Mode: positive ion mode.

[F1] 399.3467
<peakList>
<pt mz="57.0706" intensity="0.379" annotation="C4H9+"/>
<pt mz="69.0706" intensity="1.000" annotation="C5H9+"/>
<pt mz="71.0862" intensity="0.454" annotation="C5H11+"/>
<pt mz="81.0704" intensity="0.442" annotation="C6H9+"/>
<pt mz="83.0858" intensity="0.223" annotation="C6H11+"/>
<pt mz="85.1017" intensity="0.310" annotation="C6H13+"/>
<pt mz="95.0860" intensity="0.288" annotation="C7H11+"/>
<pt mz="99.0809" intensity="0.297" annotation="C6H11O+"/>
<pt mz="109.1015" intensity="0.316" annotation="C8H13+"/>
<pt mz="111.0445" intensity="0.201" annotation="C6H7O2+"/>
<pt mz="111.1171" intensity="0.627" annotation="C8H15+"/>
<pt mz="129.0545" intensity="0.312" annotation="C6H9O3+"/>
<pt mz="304.8659" intensity="0.202"/>
<pt mz="333.1572" intensity="0.342"/>
</peakList>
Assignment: C24H47O4+; most likely C24H46O4 as [M+H]+. No structure assigned. Eluted at 34.9 min.
Structure candidates for C24H46O4 [M+H]+, most likely first: Dilauroyl peroxide, CCCCCCCCCCCC(=O)OOC(=O)CCCCCCCCCCC, p=0.17; 6-(16-methylheptadecoxy)-6-oxohexanoic acid, CC(C)CCCCCCCCCCCCCCCOC(=O)CCCCC(=O)O, p=0.07; something else, p=0.76

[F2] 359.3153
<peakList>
<pt mz="57.0707" intensity="1.000" annotation="C4H9+"/>
<pt mz="67.0548" intensity="0.174" annotation="C5H7+"/>
<pt mz="69.0706" intensity="0.261" annotation="C5H9+"/>
<pt mz="71.0862" intensity="0.960" annotation="C5H11+"/>
<pt mz="81.0704" intensity="0.476" annotation="C6H9+"/>
<pt mz="83.0861" intensity="0.370" annotation="C6H11+"/>
<pt mz="85.1017" intensity="0.695" annotation="C6H13+"/>
<pt mz="95.0860" intensity="0.713" annotation="C7H11+"/>
<pt mz="97.1016" intensity="0.370" annotation="C7H13+"/>
<pt mz="109.1015" intensity="0.384" annotation="C8H13+"/>
<pt mz="111.1172" intensity="0.168" annotation="C8H15+"/>
<pt mz="123.1171" intensity="0.230" annotation="C9H15+"/>
<pt mz="297.2977" intensity="0.343"/>
<pt mz="341.3054" intensity="0.413" annotation="C21H41O3+ (loss of H2O)"/>
</peakList>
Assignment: Lipid MG 18:0 (C21H42O4, [M+H]+), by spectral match. Eluted at 35.0 min.

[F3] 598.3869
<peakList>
<pt mz="59.0498" intensity="0.200" annotation="C3H7O+"/>
<pt mz="86.0970" intensity="0.115" annotation="C5H12N+"/>
<pt mz="89.0602" intensity="0.040"/>
<pt mz="101.0600" intensity="0.033"/>
<pt mz="104.1074" intensity="0.654" annotation="C5H14NO+"/>
<pt mz="117.0906" intensity="0.025"/>
<pt mz="145.1138" intensity="0.024"/>
<pt mz="184.0733" intensity="1.000" annotation="C5H15NO4P+"/>
<pt mz="369.1751" intensity="0.025"/>
<pt mz="371.1912" intensity="0.317"/>
<pt mz="371.2285" intensity="0.027"/>
<pt mz="458.3297" intensity="0.023"/>
<pt mz="475.7541" intensity="0.025"/>
<pt mz="537.6713" intensity="0.023"/>
</peakList>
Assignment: LPC 24:5, C32H56NO7P, [M+H]+; lysophosphatidylcholine by its class-specific fragments. Eluted at 31.9 min.

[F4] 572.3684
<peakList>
<pt mz="59.0499" intensity="0.445" annotation="C3H7O+"/>
<pt mz="86.0969" intensity="0.230" annotation="C5H12N+"/>
<pt mz="89.0602" intensity="0.235"/>
<pt mz="101.0599" intensity="0.059" annotation="C5H9O2+"/>
<pt mz="104.1073" intensity="1.000" annotation="C5H14NO+"/>
<pt mz="117.0908" intensity="0.070" annotation="C6H13O2+"/>
<pt mz="133.0859" intensity="0.076"/>
<pt mz="146.9817" intensity="0.389" annotation="C2H5NaO4P+"/>
<pt mz="343.1613" intensity="0.058"/>
<pt mz="345.1758" intensity="0.299"/>
<pt mz="347.1757" intensity="0.069"/>
<pt mz="367.3204" intensity="0.081" annotation="C21H44NaO3+"/>
<pt mz="513.2957" intensity="0.960" annotation="C25H47NaO7P+ (loss of C3H9N)"/>
<pt mz="514.2990" intensity="0.175"/>
</peakList>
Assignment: C28H56NNaO7P+; most likely C28H56NO7P as [M+Na]+. No structure assigned. Class: Glycerophospholipids. Eluted at 34.0 min.

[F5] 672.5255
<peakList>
<pt mz="57.0706" intensity="0.214" annotation="C4H9+"/>
<pt mz="59.0498" intensity="0.178" annotation="C3H7O+"/>
<pt mz="71.0861" intensity="0.220" annotation="C5H11+"/>
<pt mz="73.0655" intensity="0.047" annotation="C4H9O+"/>
<pt mz="85.1017" intensity="0.170" annotation="C6H13+"/>
<pt mz="87.0446" intensity="0.085" annotation="C4H7O2+"/>
<pt mz="89.0602" intensity="1.000" annotation="C4H9O2+"/>
<pt mz="101.0602" intensity="0.063" annotation="C5H9O2+"/>
<pt mz="104.1073" intensity="0.347"/>
<pt mz="133.0858" intensity="0.412" annotation="C6H13O3+"/>
<pt mz="177.1120" intensity="0.052" annotation="C8H17O4+"/>
<pt mz="196.1884" intensity="0.046"/>
<pt mz="290.1361" intensity="0.041"/>
<pt mz="348.6740" intensity="0.040"/>
</peakList>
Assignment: The ion is C34H74NO11+. Eluted at 30.7 min.

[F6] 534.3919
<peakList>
<pt mz="86.0970" intensity="0.083" annotation="C5H12N+"/>
<pt mz="104.1074" intensity="1.000" annotation="C5H14NO+"/>
<pt mz="125.0002" intensity="0.046" annotation="C2H6O4P+"/>
<pt mz="184.0735" intensity="0.125" annotation="C5H15NO4P+"/>
<pt mz="336.8023" intensity="0.022"/>
<pt mz="340.7984" intensity="0.044"/>
<pt mz="366.7772" intensity="0.020"/>
<pt mz="534.3902" intensity="0.055" annotation="C28H57NO6P+ (precursor)"/>
</peakList>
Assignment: The ion is C28H57NO6P+. Eluted at 32.1 min.

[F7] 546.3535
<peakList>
<pt mz="66.9996" intensity="0.045"/>
<pt mz="67.0034" intensity="0.036"/>
<pt mz="86.0970" intensity="0.162" annotation="C5H12N+"/>
<pt mz="89.0599" intensity="0.038"/>
<pt mz="104.1073" intensity="1.000" annotation="C5H14NO+"/>
<pt mz="133.0861" intensity="0.032"/>
<pt mz="146.9817" intensity="0.239" annotation="C2H5NaO4P+"/>
<pt mz="184.0731" intensity="0.163"/>
<pt mz="220.9366" intensity="0.049"/>
<pt mz="341.3047" intensity="0.118"/>
<pt mz="443.2540" intensity="0.047"/>
<pt mz="455.1330" intensity="0.039"/>
<pt mz="487.2796" intensity="0.994" annotation="C23H45NaO7P+ (loss of C3H9N)"/>
<pt mz="488.2839" intensity="0.114"/>
</peakList>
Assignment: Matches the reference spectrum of LPC 18:0: C26H54NO7P, ion [M+Na]+. Eluted at 31.1 min.

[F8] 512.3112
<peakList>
<pt mz="57.0707" intensity="0.067" annotation="C4H9+"/>
<pt mz="59.0499" intensity="0.374" annotation="C3H7O+"/>
<pt mz="86.0969" intensity="0.051" annotation="C5H12N+"/>
<pt mz="87.0446" intensity="0.157" annotation="C4H7O2+"/>
<pt mz="89.0601" intensity="0.305"/>
<pt mz="90.9772" intensity="0.069"/>
<pt mz="101.0603" intensity="0.151" annotation="C5H9O2+"/>
<pt mz="104.1073" intensity="1.000" annotation="C5H14NO+"/>
<pt mz="105.1107" intensity="0.258"/>
<pt mz="117.0915" intensity="0.053" annotation="C6H13O2+"/>
<pt mz="133.0861" intensity="0.153"/>
<pt mz="176.9927" intensity="0.302" annotation="C3H7NaO5P+"/>
<pt mz="184.0736" intensity="0.137"/>
<pt mz="469.2679" intensity="0.567"/>
</peakList>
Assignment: C25H48NNaO6P+; most likely C25H48NO6P as [M+Na]+. No structure assigned. Eluted at 35.3 min.
Structure candidates for C25H48NO6P [M+Na]+, most likely first: CCCCCCCCC=CCCCCCCCCC#COCC(O)COP(=O)(O)OCCN, p=0.57; something else, p=0.43

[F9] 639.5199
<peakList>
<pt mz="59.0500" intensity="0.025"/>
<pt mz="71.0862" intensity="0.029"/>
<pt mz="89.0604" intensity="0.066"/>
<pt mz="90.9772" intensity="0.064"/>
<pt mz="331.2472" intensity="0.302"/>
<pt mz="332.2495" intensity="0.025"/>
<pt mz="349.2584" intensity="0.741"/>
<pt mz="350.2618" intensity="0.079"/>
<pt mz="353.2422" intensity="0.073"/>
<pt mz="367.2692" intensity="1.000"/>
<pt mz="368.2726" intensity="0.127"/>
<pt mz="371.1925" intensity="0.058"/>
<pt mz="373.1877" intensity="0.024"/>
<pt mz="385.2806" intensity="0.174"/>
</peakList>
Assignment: No annotation. Eluted at 36.6 min.

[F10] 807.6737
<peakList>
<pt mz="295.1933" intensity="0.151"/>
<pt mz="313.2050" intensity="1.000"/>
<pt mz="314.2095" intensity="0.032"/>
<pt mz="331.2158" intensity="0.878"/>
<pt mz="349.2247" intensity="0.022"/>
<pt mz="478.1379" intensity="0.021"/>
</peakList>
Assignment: Unassigned. Eluted at 32.5 min.

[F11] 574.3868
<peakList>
<pt mz="60.0815" intensity="0.039"/>
<pt mz="67.0086" intensity="0.021"/>
<pt mz="86.0970" intensity="0.108" annotation="C5H12N+"/>
<pt mz="104.1074" intensity="0.715" annotation="C5H14NO+"/>
<pt mz="124.9999" intensity="0.020"/>
<pt mz="146.9813" intensity="0.024"/>
<pt mz="184.0734" intensity="1.000" annotation="C5H15NO4P+"/>
<pt mz="185.0768" intensity="0.025"/>
<pt mz="556.3762" intensity="0.049" annotation="C30H55NO6P+ (loss of H2O)"/>
</peakList>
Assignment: C30H57NO7P+; most likely C30H56NO7P as [M+H]+. No structure assigned. Eluted at 30.9 min.

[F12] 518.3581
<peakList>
<pt mz="86.0970" intensity="0.160" annotation="C5H12N+"/>
<pt mz="104.1074" intensity="0.702" annotation="C5H14NO+"/>
<pt mz="167.0557" intensity="0.126"/>
<pt mz="184.0737" intensity="0.079"/>
<pt mz="223.9472" intensity="0.086"/>
<pt mz="225.9465" intensity="0.092"/>
<pt mz="299.0619" intensity="0.388"/>
<pt mz="338.8008" intensity="0.115"/>
<pt mz="343.1609" intensity="0.076"/>
<pt mz="344.9753" intensity="0.115"/>
<pt mz="364.7803" intensity="0.129"/>
<pt mz="459.2853" intensity="1.000" annotation="C22H45NaO6P+ (loss of C3H9N)"/>
<pt mz="460.2896" intensity="0.113"/>
<pt mz="500.4830" intensity="0.190"/>
</peakList>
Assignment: C25H54NNaO6P+; most likely C25H54NO6P as [M+Na]+. No structure assigned. Eluted at 31.4 min.

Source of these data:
Source: Bathymodiolus puteoserpentis
Mass spectrometer: Q Exactive
Preparation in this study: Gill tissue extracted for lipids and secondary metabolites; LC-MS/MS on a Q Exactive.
Material: gill tissue
Project: Bathymodiolus comp
